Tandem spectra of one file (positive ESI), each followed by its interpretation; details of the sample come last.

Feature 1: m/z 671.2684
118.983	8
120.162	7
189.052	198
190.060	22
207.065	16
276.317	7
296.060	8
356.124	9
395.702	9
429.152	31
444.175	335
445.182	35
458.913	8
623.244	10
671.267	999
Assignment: C33H44NaO13+; most likely C33H44O13 as [M+Na]+. No structure assigned. RT 5.2 min.
Assigned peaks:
  671.267: C33H44NaO13+ (precursor)
  444.175: C22H29NaO8+•
  429.152: C21H26NaO8+
  207.065: C11H11O4+
  189.052: C9H10NaO3+

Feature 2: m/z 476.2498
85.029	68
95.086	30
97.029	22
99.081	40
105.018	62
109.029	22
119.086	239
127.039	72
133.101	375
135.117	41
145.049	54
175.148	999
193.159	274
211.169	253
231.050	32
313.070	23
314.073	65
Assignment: C22H38NO10+; most likely C22H34O10 as [M+NH4]+. No structure assigned. RT 5.2 min.
Assigned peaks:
  211.169: C13H23O2+
  193.159: C13H21O+
  175.148: C13H19+
  145.049: C6H9O4+
  135.117: C10H15+
  133.101: C10H13+
  127.039: C6H7O3+
  119.086: C9H11+
  105.018: C3H5O4+
  99.081: C6H11O+
  85.029: C4H5O2+
Possible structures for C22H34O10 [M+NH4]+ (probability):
  CC1=CC(=O)CC(C)(C)C1CCC(C)OC1OC(COC(=O)CC(=O)O)C(O)C(O)C1O 0.38
  CC(=O)CCC1=C(C)CC(OC2OC(COC(=O)CC(=O)O)C(O)C(O)C2O)CC1(C)C (in silico) 0.04
  other 0.58

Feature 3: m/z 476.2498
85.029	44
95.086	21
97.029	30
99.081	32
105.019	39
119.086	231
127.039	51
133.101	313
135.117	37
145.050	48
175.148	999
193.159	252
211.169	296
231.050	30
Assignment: C22H38NO10+; most likely C22H34O10 as [M+NH4]+. No structure assigned. RT 5.3 min.
Assigned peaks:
  211.169: C13H23O2+
  193.159: C13H21O+
  175.148: C13H19+
  145.050: C6H9O4+
  133.101: C10H13+
  127.039: C6H7O3+
  119.086: C9H11+
  85.029: C4H5O2+
Possible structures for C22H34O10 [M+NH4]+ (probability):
  CC1=CC(=O)CC(C)(C)C1CCC(C)OC1OC(COC(=O)CC(=O)O)C(O)C(O)C1O 0.38
  CC(=O)CCC1=C(C)CC(OC2OC(COC(=O)CC(=O)O)C(O)C(O)C2O)CC1(C)C (in silico) 0.04
  other 0.58

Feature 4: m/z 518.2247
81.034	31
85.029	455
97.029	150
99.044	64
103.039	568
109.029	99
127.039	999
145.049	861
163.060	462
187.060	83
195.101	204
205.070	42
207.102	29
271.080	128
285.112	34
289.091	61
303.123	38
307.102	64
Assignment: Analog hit: 2-(hydroxymethyl)-6-[[3,4,5-trihydroxy-6-(4-prop-2-enylphenoxy)oxan-2-yl]methoxy]oxane-3,4,5-triol | C=CCc1ccc(OC2OC(COC3OC(CO)C(O)C(O)C3O)C(O)C(O)C2O)cc1 | [M+NH4]+ | delta +42.0106 | +C2H2O. Formula C23H32O12, [M+NH4]+. The scaffold is a hypothesis. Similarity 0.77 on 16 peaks. RT 5.3 min.
Assigned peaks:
  289.091: C12H17O8+
  271.080: C12H15O7+
  205.070: C8H13O6+
  187.060: C8H11O5+
  163.060: C6H11O5+
  145.049: C6H9O4+
  127.039: C6H7O3+
  109.029: C6H5O2+
  103.039: C4H7O3+
  99.044: C5H7O2+
  97.029: C5H5O2+
  85.029: C4H5O2+
  81.034: C5H5O+

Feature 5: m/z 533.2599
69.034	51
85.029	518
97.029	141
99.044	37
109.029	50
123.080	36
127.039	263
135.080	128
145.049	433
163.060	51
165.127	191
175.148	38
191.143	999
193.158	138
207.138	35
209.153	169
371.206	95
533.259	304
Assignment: Ion formula C25H41O12+; adduct and structure open. RT 5.4 min.
Assigned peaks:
  533.259: C25H41O12+ (precursor)
  371.206: C19H31O7+
  209.153: C13H21O2+
  193.158: C13H21O+
  191.143: C13H19O+
  165.127: C11H17O+
  163.060: C6H11O5+
  145.049: C6H9O4+
  135.080: C9H11O+
  127.039: C6H7O3+
  109.029: C6H5O2+
  97.029: C5H5O2+
  85.029: C4H5O2+
  69.034: C4H5O+

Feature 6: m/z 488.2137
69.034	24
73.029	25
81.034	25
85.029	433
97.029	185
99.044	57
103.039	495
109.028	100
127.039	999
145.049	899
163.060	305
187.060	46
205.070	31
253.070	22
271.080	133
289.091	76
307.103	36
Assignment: Level 3: related to the [M+NH4]+ ion of 2-(hydroxymethyl)-6-[[3,4,5-trihydroxy-6-(4-prop-2-enylphenoxy)oxan-2-yl]methoxy]oxane-3,4,5-triol, C=CCc1ccc(OC2OC(COC3OC(CO)C(O)C(O)C3O)C(O)C(O)C2O)cc1, with +C (+12.0000 Da). Likely C22H30O11, observed as [M+NH4]+. The formula is firmer than the structure. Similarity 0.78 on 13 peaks. RT 5.4 min.
Assigned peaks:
  271.080: C12H15O7+
  163.060: C6H11O5+
  145.049: C6H9O4+
  127.039: C6H7O3+
  109.028: C6H5O2+
  103.039: C4H7O3+
  99.044: C5H7O2+
  97.029: C5H5O2+
  85.029: C4H5O2+
  81.034: C5H5O+
  73.029: C3H5O2+
  69.034: C4H5O+

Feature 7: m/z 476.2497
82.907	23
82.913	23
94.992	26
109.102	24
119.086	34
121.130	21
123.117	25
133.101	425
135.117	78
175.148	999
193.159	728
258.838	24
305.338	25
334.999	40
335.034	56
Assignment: C22H38NO10+; most likely C22H34O10 as [M+NH4]+. No structure assigned. RT 5.5 min.
Assigned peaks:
  193.159: C13H21O+
  175.148: C13H19+
  135.117: C10H15+
  133.101: C10H13+
Possible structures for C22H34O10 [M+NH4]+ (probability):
  CC1=CC(=O)CC(C)(C)C1CCC(C)OC1OC(COC(=O)CC(=O)O)C(O)C(O)C1O 0.26
  other 0.74

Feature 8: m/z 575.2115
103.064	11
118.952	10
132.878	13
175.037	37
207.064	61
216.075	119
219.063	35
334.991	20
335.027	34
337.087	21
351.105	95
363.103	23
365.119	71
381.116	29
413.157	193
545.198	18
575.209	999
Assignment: C27H36NaO12+; most likely C27H36O12 as [M+Na]+. No structure assigned. Likely class: Lignan glycosides. RT 5.5 min.
Assigned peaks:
  575.209: C27H36NaO12+ (precursor)
  545.198: C26H34NaO11+ loss of CH2O
  413.157: C21H26NaO7+
  381.116: C16H22NaO9+
  351.105: C15H20NaO8+
  219.063: C10H12NaO4+
  216.075: C11H13NaO3+•
  175.037: C8H8NaO3+
Possible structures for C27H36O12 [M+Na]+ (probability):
  C=CCc1cc(OC)c(OC(CO)C(O)c2ccc(OC3OC(CO)C(O)C(O)C3O)c(OC)c2)c(OC)c1 (in silico) 0.17
  COCC=Cc1ccc(OC(CO)C(O)c2ccc(OC3OC(CO)C(O)C(O)C3O)c(OC)c2)c(OC)c1 0.13
  other 0.70

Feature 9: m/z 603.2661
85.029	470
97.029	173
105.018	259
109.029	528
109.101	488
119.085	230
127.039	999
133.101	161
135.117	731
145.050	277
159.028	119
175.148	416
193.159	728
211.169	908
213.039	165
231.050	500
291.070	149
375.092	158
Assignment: Ion formula C28H43O14+; adduct and structure open. RT 5.5 min.
Assigned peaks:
  375.092: C15H19O11+
  291.070: C11H15O9+
  231.050: C9H11O7+
  213.039: C9H9O6+
  211.169: C13H23O2+
  193.159: C13H21O+
  175.148: C13H19+
  159.028: C6H7O5+
  145.050: C6H9O4+
  135.117: C10H15+
  133.101: C10H13+
  127.039: C6H7O3+
  119.085: C9H11+
  109.101: C8H13+
  109.029: C6H5O2+
  105.018: C3H5O4+
  97.029: C5H5O2+
  85.029: C4H5O2+

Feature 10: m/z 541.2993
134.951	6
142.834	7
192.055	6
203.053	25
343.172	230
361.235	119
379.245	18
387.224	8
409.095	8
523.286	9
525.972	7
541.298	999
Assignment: No annotation. RT 5.6 min.

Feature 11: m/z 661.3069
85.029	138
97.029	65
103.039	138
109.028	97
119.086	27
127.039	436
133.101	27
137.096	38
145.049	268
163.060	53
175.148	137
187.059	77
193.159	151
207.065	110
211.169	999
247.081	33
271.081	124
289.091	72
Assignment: Ion formula C31H49O15+; adduct and structure open. RT 5.6 min.
Assigned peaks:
  289.091: C12H17O8+
  271.081: C12H15O7+
  211.169: C13H23O2+
  207.065: C11H11O4+
  193.159: C13H21O+
  187.059: C8H11O5+
  175.148: C13H19+
  163.060: C6H11O5+
  145.049: C6H9O4+
  127.039: C6H7O3+
  109.028: C6H5O2+
  103.039: C4H7O3+
  97.029: C5H5O2+
  85.029: C4H5O2+

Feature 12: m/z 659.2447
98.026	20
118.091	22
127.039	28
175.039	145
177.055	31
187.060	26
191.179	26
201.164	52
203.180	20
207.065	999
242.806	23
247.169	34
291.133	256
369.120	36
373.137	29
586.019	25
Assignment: Unknown. RT 5.7 min.

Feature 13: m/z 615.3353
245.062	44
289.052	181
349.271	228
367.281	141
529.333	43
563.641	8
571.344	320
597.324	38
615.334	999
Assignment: C29H52NaO12+; most likely C29H52O12 as [M+Na]+. No structure assigned. RT 5.8 min.
Assigned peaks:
  615.334: C29H52NaO12+ (precursor)
  597.324: C29H50NaO11+ loss of H2O
  571.344: C28H52NaO10+ loss of CO2
  529.333: C26H50NaO9+ loss of C3H2O3
  367.281: C20H40NaO4+
  349.271: C20H38NaO3+
  289.052: C9H14NaO9+
  245.062: C8H14NaO7+

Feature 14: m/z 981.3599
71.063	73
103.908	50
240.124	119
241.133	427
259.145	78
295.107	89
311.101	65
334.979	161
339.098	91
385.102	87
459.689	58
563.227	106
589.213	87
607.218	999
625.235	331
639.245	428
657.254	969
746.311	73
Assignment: Not annotated. RT 5.8 min.

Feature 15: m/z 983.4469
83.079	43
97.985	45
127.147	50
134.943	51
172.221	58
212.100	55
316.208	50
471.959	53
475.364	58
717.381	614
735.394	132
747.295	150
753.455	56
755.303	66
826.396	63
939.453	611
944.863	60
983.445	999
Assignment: Unknown. RT 5.9 min.

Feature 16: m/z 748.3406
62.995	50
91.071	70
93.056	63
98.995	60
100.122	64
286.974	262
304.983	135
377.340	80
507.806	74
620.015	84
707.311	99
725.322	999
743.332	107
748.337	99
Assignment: Unassigned. RT 6.1 min.

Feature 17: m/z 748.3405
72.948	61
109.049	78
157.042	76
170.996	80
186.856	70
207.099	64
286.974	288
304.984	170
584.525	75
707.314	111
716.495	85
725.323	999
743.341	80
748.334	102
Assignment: Unassigned. RT 6.2 min.

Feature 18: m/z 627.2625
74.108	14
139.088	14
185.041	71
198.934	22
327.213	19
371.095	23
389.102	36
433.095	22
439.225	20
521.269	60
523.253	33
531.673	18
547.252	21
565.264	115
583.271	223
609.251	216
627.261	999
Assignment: Unassigned. RT 6.2 min.

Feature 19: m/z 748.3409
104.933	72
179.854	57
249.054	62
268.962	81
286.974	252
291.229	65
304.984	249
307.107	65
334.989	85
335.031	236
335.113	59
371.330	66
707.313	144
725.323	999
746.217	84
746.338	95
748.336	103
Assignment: Unknown. RT 6.2 min.

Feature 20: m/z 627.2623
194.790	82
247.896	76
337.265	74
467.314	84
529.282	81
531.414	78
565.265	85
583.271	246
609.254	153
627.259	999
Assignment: Not annotated. RT 6.3 min.

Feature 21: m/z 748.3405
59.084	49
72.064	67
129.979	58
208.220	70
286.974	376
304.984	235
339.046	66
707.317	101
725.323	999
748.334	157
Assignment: Unknown. RT 6.4 min.

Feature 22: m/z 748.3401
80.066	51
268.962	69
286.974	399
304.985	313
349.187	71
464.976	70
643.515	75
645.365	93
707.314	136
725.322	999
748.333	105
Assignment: Not annotated. RT 6.6 min.

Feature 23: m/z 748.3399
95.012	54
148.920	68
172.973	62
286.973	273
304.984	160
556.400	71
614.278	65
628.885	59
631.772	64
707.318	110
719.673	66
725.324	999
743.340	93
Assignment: Unassigned. RT 6.6 min.

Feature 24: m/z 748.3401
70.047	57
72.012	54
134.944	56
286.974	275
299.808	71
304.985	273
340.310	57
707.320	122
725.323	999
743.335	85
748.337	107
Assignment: Not annotated. RT 6.6 min.

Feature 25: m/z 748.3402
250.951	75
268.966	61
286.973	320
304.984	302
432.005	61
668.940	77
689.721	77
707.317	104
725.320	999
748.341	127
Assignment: Unknown. RT 6.7 min.

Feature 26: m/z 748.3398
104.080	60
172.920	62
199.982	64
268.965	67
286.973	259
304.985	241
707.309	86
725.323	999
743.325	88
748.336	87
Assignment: Unassigned. RT 6.8 min.

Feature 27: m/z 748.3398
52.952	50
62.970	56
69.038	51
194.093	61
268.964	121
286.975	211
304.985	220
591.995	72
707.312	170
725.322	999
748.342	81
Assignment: Unassigned. RT 6.9 min.

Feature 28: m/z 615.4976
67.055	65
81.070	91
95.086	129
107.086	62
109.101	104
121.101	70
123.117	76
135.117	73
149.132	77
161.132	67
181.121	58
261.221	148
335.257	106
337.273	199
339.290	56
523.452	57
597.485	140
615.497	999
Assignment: C39H67O5+; most likely C39H66O5 as [M+H]+. No structure assigned. Likely class: Glycerolipids. RT 7.3 min.
Assigned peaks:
  615.497: C39H67O5+ (precursor)
  523.452: C36H59O2+ loss of C3H8O3
  339.290: C21H39O3+
  337.273: C21H37O3+
  261.221: C18H29O+
  181.121: C11H17O2+
  161.132: C12H17+
  149.132: C11H17+
  135.117: C10H15+
  123.117: C9H15+
  121.101: C9H13+
  109.101: C8H13+
  107.086: C8H11+
  95.086: C7H11+
  81.070: C6H9+
  67.055: C5H7+

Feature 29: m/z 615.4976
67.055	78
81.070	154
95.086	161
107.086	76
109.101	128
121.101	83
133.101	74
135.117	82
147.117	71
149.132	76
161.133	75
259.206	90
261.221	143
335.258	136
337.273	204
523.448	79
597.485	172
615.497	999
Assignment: C39H67O5+; most likely C39H66O5 as [M+H]+. No structure assigned. Likely class: Glycerolipids. RT 7.3 min.
Assigned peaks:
  615.497: C39H67O5+ (precursor)
  337.273: C21H37O3+
  335.258: C21H35O3+
  261.221: C18H29O+
  259.206: C18H27O+
  161.133: C12H17+
  149.132: C11H17+
  147.117: C11H15+
  135.117: C10H15+
  133.101: C10H13+
  121.101: C9H13+
  109.101: C8H13+
  107.086: C8H11+
  95.086: C7H11+
  81.070: C6H9+
  67.055: C5H7+

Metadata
Source: Iris sibirica
Mass spectrometer: Orbitrap Fusion
Setting: botanical garden, adult live plants
Material: leaf
Dataset: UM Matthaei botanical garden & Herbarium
